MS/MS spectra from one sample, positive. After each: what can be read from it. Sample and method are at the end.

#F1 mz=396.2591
- pico 59.0498 intens. 1000 [C3H7O+]
- pico 131.0703 intens. 750 [C6H11O3+]
- pico 103.0757 intens. 196 [C5H11O2+]
- pico 115.0756 intens. 111 [C6H11O2+]
- pico 74.0970 intens. 61
-> Likely formula C18H34O8 ([M+NH4]+, ion C18H38NO8+). RT = 5.8 min

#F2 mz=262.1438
- pico 244.1331 intens. 1000 [C15H18NO2+]
- pico 226.1226 intens. 433 [C15H16NO+]
- pico 262.1439 intens. 265 [C15H20NO3+ precursor]
- pico 216.1381 intens. 203 [C14H18NO+]
- pico 202.1225 intens. 115 [C13H16NO+]
- pico 165.0912 intens. 108 [C10H13O2+]
- pico 177.0907 intens. 99 [C11H13O2+]
- pico 199.1120 intens. 73 [C14H15O+]
- pico 160.0754 intens. 70 [C10H10NO+]
- pico 185.0964 intens. 65 [C13H13O+]
- pico 198.1270 intens. 57
- pico 174.0907 intens. 50 [C11H12NO+]
- pico 171.1171 intens. 49 [C13H15+]
- pico 157.1011 intens. 46 [C12H13+]
- pico 119.0858 intens. 43 [C9H11+]
-> Likely formula C15H19NO3 ([M+H]+, ion C15H20NO3+). RT = 5.8 min

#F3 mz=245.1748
- pico 59.0498 intens. 1000 [C3H7O+]
- pico 97.1016 intens. 507 [C7H13+]
- pico 125.0961 intens. 444 [C8H13O+]
- pico 83.0861 intens. 233 [C6H11+]
- pico 55.0549 intens. 206 [C4H7+]
- pico 157.1011 intens. 127 [C12H13+]
- pico 103.0759 intens. 126 [C5H11O2+]
- pico 107.0858 intens. 124 [C8H11+]
- pico 171.1164 intens. 123
- pico 199.1114 intens. 106
- pico 69.0704 intens. 98 [C5H9+]
- pico 219.1891 intens. 94
- pico 139.1112 intens. 93 [C9H15O+]
- pico 169.1222 intens. 92 [C10H17O2+]
- pico 199.1479 intens. 91
- pico 185.1322 intens. 88
- pico 143.1065 intens. 87 [C8H15O2+]
- pico 143.0855 intens. 75 [C11H11+]
-> Composition C13H25O4+; not identified further. RT = 5.8 min

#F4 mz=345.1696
- pico 345.1695 intens. 1000 [C20H25O5+ precursor]
- pico 147.0441 intens. 341 [C9H7O2+]
- pico 281.1532 intens. 254 [C19H21O2+]
- pico 137.0596 intens. 188 [C8H9O2+]
- pico 161.0598 intens. 139 [C10H9O2+]
- pico 253.1223 intens. 108 [C17H17O2+]
- pico 327.1587 intens. 103 [C20H23O4+]
- pico 255.1378 intens. 102 [C17H19O2+]
- pico 237.1273 intens. 100 [C17H17O+]
- pico 263.1440 intens. 89 [C19H19O+]
- pico 239.1435 intens. 78 [C17H19O+]
- pico 131.0858 intens. 77 [C10H11+]
- pico 309.1478 intens. 75
- pico 235.1112 intens. 75 [C17H15O+]
- pico 121.0287 intens. 69 [C7H5O2+]
- pico 177.0889 intens. 68
- pico 299.1644 intens. 67 [C19H23O3+]
- pico 239.1059 intens. 64
-> Composition C20H25O5+; not identified further. RT = 5.8 min

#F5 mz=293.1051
- pico 69.0705 intens. 1000 [C5H9+]
- pico 197.0728 intens. 521 [C11H14ClO+]
- pico 57.0706 intens. 246 [C4H9+]
- pico 141.0103 intens. 149 [C7H6ClO+]
- pico 293.1049 intens. 147 [C15H18ClN2O2+ precursor]
- pico 129.0106 intens. 119 [C6H6ClO+]
- pico 217.9787 intens. 103
- pico 247.0963 intens. 92
- pico 115.0752 intens. 83 [C6H11O2+]
- pico 229.1584 intens. 74
- pico 123.0806 intens. 62 [C8H11O+]
- pico 55.0549 intens. 62 [C4H7+]
- pico 159.1163 intens. 60 [C12H15+]
- pico 155.0256 intens. 56 [C8H8ClO+]
- pico 109.0398 intens. 52 [C5H5N2O+]
- pico 81.0702 intens. 51 [C6H9+]
- pico 247.1699 intens. 51
- pico 95.0858 intens. 51 [C7H11+]
-> [M+H]+ of C15H17ClN2O2: Climbazole, CC(C)(C)C(=O)C(Oc1ccc(Cl)cc1)n1ccnc1, or an isomer much like it. RT = 5.9 min.
Ranked candidates for C15H17ClN2O2 [M+H]+: Climbazole, CC(C)(C)C(=O)C(Oc1ccc(Cl)cc1)n1ccnc1 (33%) | other (67%)

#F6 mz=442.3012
- pico 59.0498 intens. 1000 [C3H7O+]
- pico 117.0548 intens. 547 [C5H9O3+]
- pico 131.0704 intens. 205 [C6H11O3+]
- pico 74.0970 intens. 98
- pico 103.0757 intens. 73 [C5H11O2+]
- pico 117.0912 intens. 52 [C6H13O2+]
-> Likely formula C20H40O9 ([M+NH4]+, ion C20H44NO9+). RT = 5.8 min

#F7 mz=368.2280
- pico 103.0392 intens. 1000 [C4H7O3+]
- pico 74.0971 intens. 293
- pico 169.1227 intens. 187 [C10H17O2+]
- pico 59.0498 intens. 105 [C3H7O+]
- pico 147.0649 intens. 78 [C6H11O4+]
- pico 305.1735 intens. 74
- pico 89.0601 intens. 70 [C4H9O2+]
- pico 287.1635 intens. 65
- pico 333.1689 intens. 63
- pico 305.1385 intens. 62
- pico 315.1576 intens. 51
- pico 69.0705 intens. 50 [C5H9+]
- pico 133.0860 intens. 46 [C6H13O3+]
- pico 87.0443 intens. 44 [C4H7O2+]
- pico 273.1814 intens. 41
-> Composition C16H34NO8+; not identified further. RT = 5.8 min

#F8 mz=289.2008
- pico 89.0601 intens. 1000 [C4H9O2+]
- pico 59.0498 intens. 250 [C3H7O+]
- pico 99.0443 intens. 221 [C5H7O2+]
- pico 183.1379 intens. 208 [C11H19O2+]
- pico 81.0703 intens. 206 [C6H9+]
- pico 55.0549 intens. 165 [C4H7+]
- pico 69.0706 intens. 143 [C5H9+]
- pico 139.1117 intens. 137 [C9H15O+]
- pico 97.1015 intens. 127 [C7H13+]
- pico 133.0856 intens. 121 [C6H13O3+]
- pico 125.0965 intens. 100 [C8H13O+]
- pico 95.0859 intens. 98 [C7H11+]
- pico 243.1383 intens. 97
- pico 121.1015 intens. 92 [C9H13+]
- pico 93.0702 intens. 86 [C7H9+]
- pico 127.0756 intens. 86 [C7H11O2+]
- pico 83.0860 intens. 76 [C6H11+]
- pico 243.1739 intens. 72
-> Composition C15H29O5+; not identified further. RT = 6.0 min

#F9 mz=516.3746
- pico 133.0860 intens. 1000 [C6H13O3+]
- pico 89.0602 intens. 903 [C4H9O2+]
- pico 59.0499 intens. 459 [C3H7O+]
- pico 74.0972 intens. 216
- pico 217.7580 intens. 195
- pico 103.0753 intens. 81 [C5H11O2+]
- pico 87.0444 intens. 69 [C4H7O2+]
- pico 191.1272 intens. 65 [C9H19O4+]
- pico 117.0911 intens. 62 [C6H13O2+]
- pico 303.3298 intens. 52
-> Composition C24H54NO10+; not identified further. RT = 5.9 min

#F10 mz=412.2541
- pico 103.0393 intens. 1000 [C4H7O3+]
- pico 87.0445 intens. 255 [C4H7O2+]
- pico 74.0970 intens. 211
- pico 169.1220 intens. 203 [C10H17O2+]
- pico 59.0497 intens. 183 [C3H7O+]
- pico 89.0603 intens. 130 [C4H9O2+]
- pico 131.0705 intens. 95 [C6H11O3+]
- pico 147.0650 intens. 86 [C6H11O4+]
- pico 217.9472 intens. 75
- pico 133.0862 intens. 72 [C6H13O3+]
- pico 207.1214 intens. 42
-> Composition C18H38NO9+; not identified further. Class: Carboxylic acids and derivatives. RT = 5.9 min

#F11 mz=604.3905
- pico 103.0393 intens. 1000 [C4H7O3+]
- pico 59.0498 intens. 172 [C3H7O+]
- pico 89.0600 intens. 142 [C4H9O2+]
- pico 87.0448 intens. 111 [C4H7O2+]
- pico 99.0445 intens. 98 [C5H7O2+]
- pico 74.0970 intens. 83
- pico 133.0860 intens. 66 [C6H13O3+]
- pico 221.1014 intens. 62 [C9H17O6+]
- pico 73.0290 intens. 57 [C3H5O2+]
- pico 147.0647 intens. 57 [C6H11O4+]
- pico 103.0755 intens. 44 [C5H11O2+]
- pico 131.0700 intens. 42 [C6H11O3+]
-> Likely formula C27H54O13 ([M+NH4]+, ion C27H58NO13+). RT = 5.9 min.
Ranked candidates for C27H54O13 [M+NH4]+: COCCOCCOCCOCCOCCOCCOCCOCCOCCOCCOCC(=O)OC(C)(C)C (48%) | CCCCCOCCOCCOCCOCCOCCOCCOCCOCCOCCOCCOCC(=O)O (13%) | CCC(C)COCCOCCOCCOCCOCCOCCOCCOCCOCCOCCOCC(=O)O (7%) | CCCCOCCOCCOCCOCCOCCOCCOCCOCCOCCOCCOCC(=O)OC (3%) | other (29%)

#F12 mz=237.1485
- pico 237.1479 intens. 1000 [C14H21O3+ precursor]
- pico 159.1167 intens. 438 [C12H15+]
- pico 219.1377 intens. 243 [C14H19O2+]
- pico 181.0860 intens. 236
- pico 177.1279 intens. 196 [C12H17O+]
- pico 121.0647 intens. 182 [C8H9O+]
- pico 163.0753 intens. 173 [C10H11O2+]
- pico 191.1431 intens. 159 [C13H19O+]
- pico 135.0806 intens. 158 [C9H11O+]
- pico 137.0596 intens. 155
- pico 131.0853 intens. 150 [C10H11+]
- pico 107.0857 intens. 135 [C8H11+]
- pico 121.1013 intens. 126 [C9H13+]
- pico 93.0702 intens. 125 [C7H9+]
- pico 149.0960 intens. 120 [C10H13O+]
- pico 81.0703 intens. 101 [C6H9+]
- pico 99.0445 intens. 100
- pico 145.1005 intens. 100 [C11H13+]
-> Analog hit: Rupestonic acid | C=C(C(=O)O)C1CCC(C)C2CC(=O)C(C)=C2C1 | [M+H]+ | delta -12.0000 | -C. That gives C14H20O3 ([M+H]+). The formula is firmer than the structure. RT = 5.9 min

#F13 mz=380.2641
- pico 115.0756 intens. 1000 [C6H11O2+]
- pico 97.0652 intens. 254 [C6H9O+]
- pico 74.0970 intens. 178
- pico 57.0341 intens. 139 [C3H5O+]
- pico 59.0498 intens. 97 [C3H7O+]
- pico 165.0910 intens. 75 [C10H13O2+]
- pico 69.0705 intens. 74 [C5H9+]
- pico 257.0827 intens. 71
- pico 87.0809 intens. 45 [C5H11O+]
-> Likely formula C18H34O7 ([M+NH4]+, ion C18H38NO7+). RT = 5.8 min

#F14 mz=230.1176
- pico 213.0909 intens. 1000 [C14H13O2+]
- pico 157.1012 intens. 371 [C12H13+]
- pico 91.0547 intens. 249 [C7H7+]
- pico 230.1176 intens. 164 [C14H16NO2+ precursor]
- pico 185.0960 intens. 137 [C13H13O+]
- pico 117.0701 intens. 113 [C9H9+]
- pico 129.0700 intens. 63 [C10H9+]
- pico 79.0549 intens. 42 [C6H7+]
-> Composition C14H16NO2+; not identified further. RT = 5.8 min

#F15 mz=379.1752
- pico 59.0498 intens. 1000 [C3H7O+]
- pico 131.0703 intens. 350 [C6H11O3+]
- pico 103.0753 intens. 155 [C5H11O2+]
- pico 107.0859 intens. 85 [C8H11+]
- pico 115.0756 intens. 70 [C6H11O2+]
- pico 105.0704 intens. 62 [C8H9+]
- pico 135.0804 intens. 60 [C9H11O+]
- pico 95.0858 intens. 59 [C7H11+]
- pico 145.1007 intens. 58 [C11H13+]
- pico 213.1275 intens. 57 [C15H17O+]
- pico 133.1010 intens. 57 [C10H13+]
- pico 97.0651 intens. 56 [C6H9O+]
- pico 167.0705 intens. 56 [C9H11O3+]
- pico 81.0704 intens. 55 [C6H9+]
- pico 187.1117 intens. 55 [C13H15O+]
- pico 123.0802 intens. 54 [C8H11O+]
- pico 119.0859 intens. 53 [C9H11+]
- pico 175.1119 intens. 53 [C12H15O+]
-> Likely formula C20H26O7 ([M+H]+, ion C20H27O7+). RT = 5.8 min

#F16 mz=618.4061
- pico 89.0602 intens. 1000 [C4H9O2+]
- pico 87.0447 intens. 603 [C4H7O2+]
- pico 133.0860 intens. 349 [C6H13O3+]
- pico 73.0291 intens. 225 [C3H5O2+]
- pico 218.1942 intens. 203
- pico 113.0601 intens. 180 [C6H9O2+]
- pico 177.1124 intens. 152 [C8H17O4+]
- pico 59.0499 intens. 144 [C3H7O+]
- pico 131.0703 intens. 141 [C6H11O3+]
- pico 129.0908 intens. 91 [C7H13O2+]
- pico 85.0652 intens. 87 [C5H9O+]
- pico 391.2345 intens. 74
- pico 127.0755 intens. 69 [C7H11O2+]
- pico 103.0401 intens. 53 [C4H7O3+]
- pico 74.0968 intens. 50
- pico 303.3241 intens. 49
- pico 57.0341 intens. 43 [C3H5O+]
-> Likely formula C28H56O13 ([M+NH4]+, ion C28H60NO13+). RT = 5.8 min

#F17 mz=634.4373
- pico 89.0601 intens. 1000 [C4H9O2+]
- pico 133.0859 intens. 423 [C6H13O3+]
- pico 87.0442 intens. 188 [C4H7O2+]
- pico 59.0497 intens. 105 [C3H7O+]
- pico 74.0968 intens. 90
- pico 177.1113 intens. 89
- pico 587.2543 intens. 72
- pico 85.0650 intens. 55 [C5H9O+]
- pico 373.2988 intens. 55
- pico 256.9434 intens. 50
- pico 103.0390 intens. 47 [C4H7O3+]
- pico 136.8792 intens. 46
- pico 73.0489 intens. 41
-> Likely formula C29H60O13 ([M+NH4]+, ion C29H64NO13+). RT = 5.8 min

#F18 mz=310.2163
- pico 265.1585 intens. 1000 [C19H21O+]
- pico 105.0338 intens. 726 [C7H5O+]
- pico 57.0342 intens. 238 [C3H5O+]
- pico 223.1119 intens. 184 [C16H15O+]
- pico 219.1168 intens. 159
- pico 91.0547 intens. 115 [C7H7+]
- pico 195.1170 intens. 103 [C15H15+]
- pico 105.0703 intens. 91 [C8H9+]
- pico 247.1483 intens. 81 [C19H19+]
- pico 159.1170 intens. 70 [C12H15+]
- pico 117.0703 intens. 66 [C9H9+]
- pico 310.2159 intens. 55 [C21H28NO+ precursor]
- pico 218.1092 intens. 47
- pico 187.1117 intens. 46 [C13H15O+]
-> Composition C21H28NO+; not identified further. RT = 5.9 min

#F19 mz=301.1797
- pico 121.0649 intens. 1000 [C8H9O+]
- pico 283.1696 intens. 583 [C19H23O2+]
- pico 147.0806 intens. 486 [C10H11O+]
- pico 173.0956 intens. 473 [C12H13O+]
- pico 157.1013 intens. 339 [C12H13+]
- pico 135.0803 intens. 335 [C9H11O+]
- pico 213.1274 intens. 271 [C15H17O+]
- pico 119.0856 intens. 271 [C9H11+]
- pico 145.1014 intens. 266 [C11H13+]
- pico 255.1743 intens. 265 [C18H23O+]
- pico 97.0652 intens. 258 [C6H9O+]
- pico 81.0704 intens. 241 [C6H9+]
- pico 107.0858 intens. 232 [C8H11+]
- pico 199.1114 intens. 223 [C14H15O+]
- pico 131.0854 intens. 217 [C10H11+]
- pico 255.1381 intens. 214 [C17H19O2+]
- pico 265.1597 intens. 211 [C19H21O+]
- pico 187.1115 intens. 210 [C13H15O+]
-> Likely formula C19H24O3 ([M+H]+, ion C19H25O3+). RT = 5.8 min.
Ranked candidates for C19H24O3 [M+H]+: Testolactone, CC12CCC3C(CCC4=CC(=O)C=CC43C)C1CCC(=O)O2 (6%) | CC12CCC3C(CCC4=CC(=O)C=CC43C)C1CC(=O)OC2 (4%) | CC12C=CC(=O)CC1=CC(O)C1C2CCC2(C)C(=O)CCC12 (3%) | CC12C=CC(=O)C=C1CCC1C2C(O)CC2(C)C(=O)CCC12 (3%) | other (84%)

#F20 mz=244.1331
- pico 161.0962 intens. 1000 [C11H13O+]
- pico 84.0449 intens. 589 [C4H6NO+]
- pico 96.0449 intens. 403 [C5H6NO+]
- pico 133.0646 intens. 299 [C9H9O+]
- pico 55.0185 intens. 246 [C3H3O+]
- pico 244.1347 intens. 218 [C15H18NO2+ precursor]
- pico 68.0501 intens. 137 [C4H6N+]
- pico 218.2063 intens. 112
- pico 218.2323 intens. 109
- pico 216.1392 intens. 99 [C14H18NO+]
- pico 119.0856 intens. 76 [C9H11+]
- pico 100.0762 intens. 64 [C5H10NO+]
- pico 143.0860 intens. 55 [C11H11+]
- pico 202.1226 intens. 54 [C13H16NO+]
- pico 142.0513 intens. 41
-> Composition C15H18NO2+; not identified further. RT = 5.9 min

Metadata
Source given for the study: environmental samples
MS platform: Q Exactive HF
Preparation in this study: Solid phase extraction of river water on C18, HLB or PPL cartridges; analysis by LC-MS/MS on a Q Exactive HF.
Extract: HLB solid phase extraction
Material: river water dissolved organic matter
Study: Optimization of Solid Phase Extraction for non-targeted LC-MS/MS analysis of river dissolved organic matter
